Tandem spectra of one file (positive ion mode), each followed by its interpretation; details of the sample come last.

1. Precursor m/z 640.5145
95.0865:96|255.1581:99 = C14H23O4+|257.1918:130|269.1750:164 = C15H25O4+|275.2018:392 = C18H27O2+|313.2739:999 = C19H37O3+|314.2765:119|349.2387:384 = C21H33O4+|493.3913:119|507.4070:734 = C34H53NO2+•|508.4107:147|547.4374:213 = C34H59O5+ (C3H11NO2 lost)|587.4702:216|605.4826:95
Ion formula C37H70NO7+; adduct and structure open. Elutes at 15.5 min.

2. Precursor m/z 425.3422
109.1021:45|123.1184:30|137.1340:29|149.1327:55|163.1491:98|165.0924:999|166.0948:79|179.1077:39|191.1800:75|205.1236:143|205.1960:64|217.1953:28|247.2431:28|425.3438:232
Unassigned. Elutes at 15.5 min.

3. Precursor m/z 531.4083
73.0287:55 = C3H5O2+|85.1014:95 = C6H13+|97.1014:96 = C7H13+|99.1172:57 = C7H15+|105.0008:932 = C3H5O2S+|111.1166:98 = C8H15+|113.1322:57 = C8H17+|123.0112:241 = C3H7O3S+|169.1953:120 = C12H25+|273.1878:279 = C15H29O2S+|291.1984:279 = C15H31O3S+|345.2094:542 = C18H33O4S+|346.2121:63|531.4078:999 = precursor
Level 2: C30H58O5S | [M+H]+ | C(CC)CCCCCCCCCOC(=O)CCSCCC(=O)OCCCCCCC(O)CCCCC The spectrum does not place double bonds or branches. Class: Carboxylic acids and derivatives. Elutes at 16.7 min.

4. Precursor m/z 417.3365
95.0860:141 = C7H11+|121.1007:107|126.0671:110|137.1321:193 = C10H17+|149.1317:145|191.1799:170 = C14H23+|203.1782:114|205.1938:151|217.1937:107|381.3128:405|382.3234:132 = C27H42O+•|399.3261:999 = C27H43O2+ (H2O lost)|400.3316:368|417.3365:257 = precursor
Ion formula C27H45O3+; adduct and structure open. Elutes at 16.7 min.
Ranked candidates for C27H44O3 [M+H]+: Tacalcitol, C=C1C(=CC=C2CCCC3(C)C2CCC3C(C)CCC(O)C(C)C)CC(O)CC1O 0.30 | 3-hydroxy-5-cholestenoic acid, CC(CCCC(C)C1CCC2C3CC=C4CC(O)CCC4(C)C3CCC12C)C(=O)O 0.06 | other 0.64

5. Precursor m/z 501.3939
109.1011:133 = C8H13+|135.1177:223|149.1317:132|161.1339:151|175.1481:137|189.1642:207 = C14H21+|191.1797:999 = C14H23+|203.1804:213|205.1953:130 = C15H25+|217.1973:154|407.3697:162|423.3613:165 = C30H47O+ (C2H6O3 lost)|441.3748:482|501.3950:397 = precursor
Ion formula C32H53O4+; adduct and structure open. Likely class: Prenol lipids. Elutes at 15.4 min.

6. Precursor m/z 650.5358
123.1169:84|135.1178:92|163.1495:85|165.1287:108|243.2104:160 = C18H27+|261.2221:435 = C18H29O+|263.2361:84 = C18H31O+|335.2582:776 = C21H35O3+|336.2577:153|337.2736:999 = C21H37O3+|338.2760:154|597.4938:250|615.5006:861 = C39H67O5+ (H2O + NH3 lost)|616.5016:182
Ion formula C39H72NO6+; adduct and structure open. Likely class: Glycerolipids. Elutes at 16.3 min.

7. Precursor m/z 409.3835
95.0861:194 = C7H11+|109.1012:271 = C8H13+|121.1021:130|123.1171:155|135.1167:161|137.1333:119 = C10H17+|149.1331:317|163.1481:231|191.1800:621 = C14H23+|203.1810:185|205.1957:274 = C15H25+|217.1951:312 = C16H25+|219.2111:177 = C16H27+|409.3836:999 = precursor
Ion formula C30H49+; adduct and structure open. Elutes at 16.3 min.

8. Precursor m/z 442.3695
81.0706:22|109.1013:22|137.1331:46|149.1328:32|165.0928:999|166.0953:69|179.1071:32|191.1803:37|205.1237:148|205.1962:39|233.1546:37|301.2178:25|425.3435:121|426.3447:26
Unknown. Elutes at 15.5 min.

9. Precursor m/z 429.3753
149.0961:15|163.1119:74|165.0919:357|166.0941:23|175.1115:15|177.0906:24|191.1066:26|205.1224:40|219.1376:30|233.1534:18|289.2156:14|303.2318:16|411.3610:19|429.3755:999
Not annotated. Elutes at 16.4 min.

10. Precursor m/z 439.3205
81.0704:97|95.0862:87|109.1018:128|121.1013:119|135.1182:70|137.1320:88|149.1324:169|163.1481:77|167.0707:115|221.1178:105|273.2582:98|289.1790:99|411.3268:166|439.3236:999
Unassigned. Elutes at 15.9 min.

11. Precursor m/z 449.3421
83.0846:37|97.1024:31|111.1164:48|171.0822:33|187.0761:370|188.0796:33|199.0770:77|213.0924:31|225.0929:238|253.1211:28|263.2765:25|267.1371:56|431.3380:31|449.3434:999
Unknown. Elutes at 16.1 min.

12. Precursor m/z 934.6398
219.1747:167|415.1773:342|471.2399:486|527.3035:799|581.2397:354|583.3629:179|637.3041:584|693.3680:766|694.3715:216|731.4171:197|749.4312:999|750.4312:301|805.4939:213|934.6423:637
No confident match or formula. Elutes at 16.0 min.

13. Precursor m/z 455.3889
95.0862:100 = C7H11+|109.1021:143 = C8H13+|123.1171:147|135.1182:162|149.1326:123|161.1322:176|163.1493:109|187.1493:97|205.1587:106 = C14H21O+|221.1538:125 = C14H21O2+|223.1686:120 = C14H23O2+|231.2111:124 = C17H27+|437.3787:339 = C31H49O+ (H2O lost)|455.3897:999 = precursor
Ion formula C31H51O2+; adduct and structure open. Elutes at 16.1 min.

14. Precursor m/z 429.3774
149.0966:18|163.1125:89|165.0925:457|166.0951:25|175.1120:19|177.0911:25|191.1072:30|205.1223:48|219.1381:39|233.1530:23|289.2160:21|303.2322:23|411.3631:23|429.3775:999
No confident match or formula. Elutes at 16.5 min.

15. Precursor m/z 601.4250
119.0871:266|133.1019:243|139.0759:283 = C8H11O2+|145.1033:260|147.1167:317|157.1016:289 = C12H13+|159.1174:261|163.1112:344 = C11H15O+|177.1633:276 = C13H21+|181.1237:699|203.1805:285|329.2473:405 = C22H33O2+|375.3033:272 = C28H39+|421.3100:999 = C29H41O2+
Ion formula C40H57O4+; adduct and structure open. Likely class: Prenol lipids. Elutes at 16.0 min.

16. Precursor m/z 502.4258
95.0861:52 = C7H11+|109.1025:52|127.1126:46 = C8H15O+|177.1637:88 = C13H21+|191.1783:57|193.1587:58 = C13H21O+|195.1739:135 = C13H23O+|229.1944:78 = C17H25+|231.2108:89 = C17H27+|407.3663:79 = C30H47+ (C2H9NO3 lost)|425.3768:999 = C30H49O+ (C2H7NO2 lost)|426.3806:135|467.3867:44 = C32H51O2+ (H2O + NH3 lost)|485.4019:63
Ion C32H56NO3+, likely [M+NH4]+ of C32H52O3; structure open. Elutes at 16.6 min.

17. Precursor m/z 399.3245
95.0855:72 = C7H11+|109.1013:73 = C8H13+|121.1015:76|123.1168:64|126.0673:256|137.1323:225 = C10H17+|149.1308:70|191.1790:92 = C14H23+|205.1945:71 = C15H25+|217.1953:72 = C16H25+|273.2578:87 = C20H33+|313.2877:119 = C23H37+ (C4H6O2 lost)|381.3138:241 = C27H41O+ (H2O lost)|399.3256:999 = precursor
Ion formula C27H43O2+; adduct and structure open. Elutes at 16.6 min.

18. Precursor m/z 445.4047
85.0656:86 = C5H9O+|95.0856:86 = C7H11+|109.1019:105 = C8H13+|123.1179:122|135.1170:81|137.1330:226 = C10H17+|149.1333:147|151.1486:85 = C11H19+|163.1487:105|205.1960:238|273.2593:86|427.3953:658 = C30H51O+ (H2O lost)|428.3972:143|445.4055:999 = precursor
Ion formula C30H53O2+; adduct and structure open. Elutes at 15.3 min.

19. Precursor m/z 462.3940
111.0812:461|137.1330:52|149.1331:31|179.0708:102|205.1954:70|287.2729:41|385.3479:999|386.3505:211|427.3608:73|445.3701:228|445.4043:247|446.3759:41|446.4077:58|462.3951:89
No confident match or formula. Elutes at 15.3 min.

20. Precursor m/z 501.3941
109.1012:178 = C8H13+|135.1173:266|149.1338:183|161.1340:163|189.1638:241 = C14H21+|191.1802:999 = C14H23+|203.1788:181|217.1957:191 = C16H25+|407.3690:393|423.3641:394|441.3749:716|467.3928:210|483.3844:152 = C32H51O3+ (H2O lost)|501.3961:542 = precursor
Ion formula C32H53O4+; adduct and structure open. Likely class: Prenol lipids. Elutes at 15.3 min.

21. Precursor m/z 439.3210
81.0711:63|109.1017:77 = C8H13+|121.1014:127|123.1169:44|135.1166:49|137.1350:61|149.1320:120|167.0735:48|205.1955:46 = C15H25+|221.1176:63 = C13H17O3+|245.1932:59|411.3273:277 = C28H43O2+ (CO lost)|421.3089:96 = C29H41O2+ (H2O lost)|439.3229:999 = precursor
Ion formula C29H43O3+; adduct and structure open. Elutes at 16.2 min.

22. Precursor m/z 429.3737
149.0958:17 = C10H13O+|163.1126:74 = C11H15O+|165.0918:345 = C10H13O2+|166.0945:28|175.1120:19 = C12H15O+|177.0911:27 = C11H13O2+|191.1077:31|205.1226:45 = C13H17O2+|219.1385:32 = C14H19O2+|233.1530:21 = C15H21O2+|289.2165:15 = C19H29O2+|303.2333:17|411.3635:17 = C29H47O+ (H2O lost)|429.3748:999 = precursor
Ion formula C29H49O2+; adduct and structure open. Likely class: Prenol lipids. Elutes at 16.4 min.
Ranked candidates: Cc1c(C)c2c(c(C)c1O)C=CC(C)(CCCC(C)CCCC(C)CCCC(C)C)O2 as [M+H]+ 0.12 | Tocopherylquinone, CC1=C(C)C(=O)C(CCC(C)(O)CCCC(C)CCCC(C)CCCC(C)C)=C(C)C1=O as [M+H-H2O]+ 0.09 | Cc1c(C)c2c(c(C)c1O)CCC(C)(CCCC(C)CCCC(C)CCCC(C)(C)O)O2 as [M+H-H2O]+ 0.04 | 13-hydroxy-alpha-tocopherol, Cc1c(C)c2c(c(C)c1O)CCC(C)(CCCC(C)CCCC(C)CCCC(C)CO)O2 as [M+H-H2O]+ 0.03 | other 0.72

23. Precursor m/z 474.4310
95.0866:159|109.1013:304 = C8H13+|149.1332:183|177.1648:275|203.1802:329|205.1957:188 = C15H25+|217.1961:512|221.1911:167|231.2112:181 = C17H27+|259.2426:239 = C19H31+|271.2419:161 = C20H31+|421.3834:356 = C31H49+ (2 H2O + NH3 lost)|439.3950:999 = C31H51O+ (H2O + NH3 lost)|440.3982:230
Ion C31H56NO2+, likely [M+NH4]+ of C31H52O2; structure open. Elutes at 15.3 min.

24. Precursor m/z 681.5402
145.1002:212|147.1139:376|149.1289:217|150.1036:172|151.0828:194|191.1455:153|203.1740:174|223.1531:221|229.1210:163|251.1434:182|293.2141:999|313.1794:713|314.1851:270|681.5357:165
Unassigned. Elutes at 16.3 min.

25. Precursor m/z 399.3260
109.1017:64 = C8H13+|126.0676:234|137.1330:204 = C10H17+|149.1327:90|155.1056:65 = C9H15O2+|189.1635:68 = C14H21+|203.1787:65|205.1962:82|217.1941:82 = C16H25+|273.2577:87 = C20H33+|313.2880:146 = C23H37+ (C4H6O2 lost)|381.3146:334 = C27H41O+ (H2O lost)|382.3159:84|399.3252:999 = precursor
Ion formula C27H43O2+; adduct and structure open. Elutes at 16.6 min.

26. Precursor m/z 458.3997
95.0858:71 = C7H11+|109.1025:122|161.1361:70|163.1500:74|189.1637:59 = C14H21+|203.1804:64|205.1968:168|217.1947:74 = C16H25+|379.3361:65 = C28H43+ (C2H9NO2 lost)|405.3543:138|423.3634:999 = C30H47O+ (H2O + NH3 lost)|424.3672:262|441.3740:808 = C30H49O2+ (NH3 lost)|442.3782:147
Ion C30H52NO2+, likely [M+NH4]+ of C30H48O2; structure open. Elutes at 15.8 min.

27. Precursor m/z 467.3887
109.1019:188 = C8H13+|137.1332:252 = C10H17+|217.1953:206 = C16H25+|229.1962:277|255.2118:208 = C19H27+|269.2271:697 = C20H29+|283.2434:206|297.2574:174 = C22H33+|329.2476:560 = C22H33O2+|343.2640:155 = C23H35O2+|357.2803:208 = C24H37O2+|407.3680:676 = C30H47+ (C2H4O2 lost)|408.3716:158|467.3904:999 = precursor
Ion formula C32H51O2+; adduct and structure open. Elutes at 15.2 min.

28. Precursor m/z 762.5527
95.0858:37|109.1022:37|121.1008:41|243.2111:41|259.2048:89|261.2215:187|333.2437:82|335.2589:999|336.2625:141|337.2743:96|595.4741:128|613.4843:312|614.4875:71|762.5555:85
Not annotated. Elutes at 16.3 min.

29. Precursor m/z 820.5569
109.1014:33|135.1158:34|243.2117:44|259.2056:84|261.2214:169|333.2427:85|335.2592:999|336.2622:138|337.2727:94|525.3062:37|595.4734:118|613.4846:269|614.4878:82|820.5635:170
No confident match or formula. Elutes at 16.1 min.

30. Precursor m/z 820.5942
259.2056:75 = C18H27O+|261.2217:168 = C18H29O+|289.2520:122 = C20H33O+|333.2402:101|335.2581:864 = C21H35O3+|336.2617:109|337.2721:113 = C21H37O3+|361.2744:99 = C23H37O3+|363.2899:738 = C23H39O3+|364.2928:98|365.3043:101 = C23H41O3+|623.5034:212 = C41H67O4+|641.5164:999|642.5192:222
Formula only (level 4): ion C47H82NO10+; adduct uncertain. Elutes at 16.6 min.

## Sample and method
Source given for the study: eudicotyledons
Acquired on: Maxis II q-TOF
Preparation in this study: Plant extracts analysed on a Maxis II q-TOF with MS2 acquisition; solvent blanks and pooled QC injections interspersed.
Data set: Various plant parts
Repository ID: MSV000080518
